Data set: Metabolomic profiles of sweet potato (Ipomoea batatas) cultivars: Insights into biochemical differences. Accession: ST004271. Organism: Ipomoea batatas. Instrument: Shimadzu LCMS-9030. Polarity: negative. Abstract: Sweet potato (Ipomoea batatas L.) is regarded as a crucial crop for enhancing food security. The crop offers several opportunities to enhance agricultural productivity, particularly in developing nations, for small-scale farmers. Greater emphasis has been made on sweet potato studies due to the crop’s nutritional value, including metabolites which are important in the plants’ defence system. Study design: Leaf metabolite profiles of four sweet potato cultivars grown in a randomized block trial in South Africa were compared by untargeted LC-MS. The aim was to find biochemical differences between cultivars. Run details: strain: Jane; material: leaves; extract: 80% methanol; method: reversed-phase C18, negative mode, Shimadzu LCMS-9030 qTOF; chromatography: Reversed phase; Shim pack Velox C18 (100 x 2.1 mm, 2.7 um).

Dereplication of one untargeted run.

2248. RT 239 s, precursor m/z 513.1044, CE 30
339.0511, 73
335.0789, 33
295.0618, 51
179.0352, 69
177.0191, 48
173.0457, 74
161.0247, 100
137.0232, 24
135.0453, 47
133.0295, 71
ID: Likely formula C25H22O12 ([M-H]-, ion C25H21O12-).
Peaks:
- 339.0511: C18H11O7-
- 295.0618: C17H11O5-
- 179.0352: C9H7O4-
- 177.0191: C9H5O4-
- 173.0457: C7H9O5-
- 161.0247: C9H5O3-
- 137.0232: C7H5O3-
- 135.0453: C8H7O2-
- 133.0295: C8H5O2-

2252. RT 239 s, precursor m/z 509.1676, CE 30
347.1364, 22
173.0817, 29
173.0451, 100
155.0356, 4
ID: Likely formula C24H30O12 ([M-H]-, ion C24H29O12-). Class: Organooxygen compounds.
Peaks:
- 173.0817: C8H13O4-
- 173.0451: C7H9O5-
- 155.0356: C7H7O4-

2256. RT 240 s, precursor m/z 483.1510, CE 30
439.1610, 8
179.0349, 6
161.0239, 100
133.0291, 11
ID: Likely formula C22H28O12 ([M-H]-, ion C22H27O12-).
Peaks:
- 439.1610: C21H27O10- loss of CO2
- 179.0349: C9H7O4-
- 161.0239: C9H5O3-
- 133.0291: C8H5O2-

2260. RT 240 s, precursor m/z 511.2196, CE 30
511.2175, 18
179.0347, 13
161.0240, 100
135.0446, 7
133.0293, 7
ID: Likely formula C25H36O11 ([M-H]-, ion C25H35O11-).
Peaks:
- 511.2175: precursor
- 179.0347: C9H7O4-
- 161.0240: C9H5O3-
- 135.0446: C8H7O2-
- 133.0293: C8H5O2-

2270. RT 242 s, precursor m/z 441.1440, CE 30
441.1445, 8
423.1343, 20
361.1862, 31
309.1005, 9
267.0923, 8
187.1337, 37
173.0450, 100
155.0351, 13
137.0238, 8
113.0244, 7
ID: Composition C17H29O11S-; not identified further. Class: Organooxygen compounds.
Peaks:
- 441.1445: precursor
- 361.1862: C17H29O8- loss of SO3
- 309.1005: C12H21O7S-
- 187.1337: C10H19O3-
- 173.0450: C7H9O5-
- 155.0351: C7H7O4-
- 137.0238: C7H5O3-
- 113.0244: C5H5O3-

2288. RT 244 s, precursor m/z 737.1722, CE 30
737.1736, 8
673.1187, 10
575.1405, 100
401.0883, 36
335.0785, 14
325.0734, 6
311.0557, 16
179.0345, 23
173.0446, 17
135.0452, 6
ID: Likely formula C36H34O17 ([M-H]-, ion C36H33O17-).
Peaks:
- 737.1736: precursor
- 673.1187: C34H25O15- loss of C2H8O2
- 575.1405: C27H27O14-
- 401.0883: C20H17O9-
- 311.0557: C17H11O6-
- 179.0345: C9H7O4-
- 173.0446: C7H9O5-
- 135.0452: C8H7O2-

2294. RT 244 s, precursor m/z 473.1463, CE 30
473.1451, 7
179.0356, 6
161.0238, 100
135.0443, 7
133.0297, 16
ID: Likely formula C24H26O10 ([M-H]-, ion C24H25O10-).
Peaks:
- 473.1451: precursor
- 179.0356: C9H7O4-
- 161.0238: C9H5O3-
- 135.0443: C8H7O2-
- 133.0297: C8H5O2-

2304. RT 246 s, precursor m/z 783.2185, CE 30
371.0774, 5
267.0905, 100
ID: No confident match or formula.

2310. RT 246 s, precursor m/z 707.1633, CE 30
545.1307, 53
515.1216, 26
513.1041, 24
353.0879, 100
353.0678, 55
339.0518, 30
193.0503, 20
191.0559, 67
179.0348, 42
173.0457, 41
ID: Likely formula C35H32O16 ([M-H]-, ion C35H31O16-).
Peaks:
- 545.1307: C26H25O13-
- 513.1041: C25H21O12-
- 353.0879: C16H17O9-
- 339.0518: C18H11O7-
- 193.0503: C10H9O4-
- 191.0559: C7H11O6-
- 179.0348: C9H7O4-
- 173.0457: C7H9O5-

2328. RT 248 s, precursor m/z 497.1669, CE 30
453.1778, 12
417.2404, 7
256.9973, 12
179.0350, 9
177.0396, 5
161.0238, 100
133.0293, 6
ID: Composition C23H29O12-; not identified further.
Peaks:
- 179.0350: C9H7O4-
- 177.0396: C6H9O6-
- 161.0238: C9H5O3-
- 133.0293: C8H5O2-

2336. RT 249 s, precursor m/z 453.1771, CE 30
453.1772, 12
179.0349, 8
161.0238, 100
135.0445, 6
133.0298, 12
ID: Likely formula C22H30O10 ([M-H]-, ion C22H29O10-).
Peaks:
- 453.1772: precursor
- 179.0349: C9H7O4-
- 161.0238: C9H5O3-
- 135.0445: C8H7O2-
- 133.0298: C8H5O2-

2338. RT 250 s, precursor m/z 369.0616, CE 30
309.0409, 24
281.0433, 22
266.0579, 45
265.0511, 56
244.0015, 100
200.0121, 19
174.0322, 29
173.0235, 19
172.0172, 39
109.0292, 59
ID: Composition C19H13O8-; not identified further.
Peaks:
- 309.0409: C17H9O6- loss of C2H4O2
- 266.0579: C16H10O4-•
- 265.0511: C16H9O4-
- 174.0322: C10H6O3-•
- 109.0292: C6H5O2-
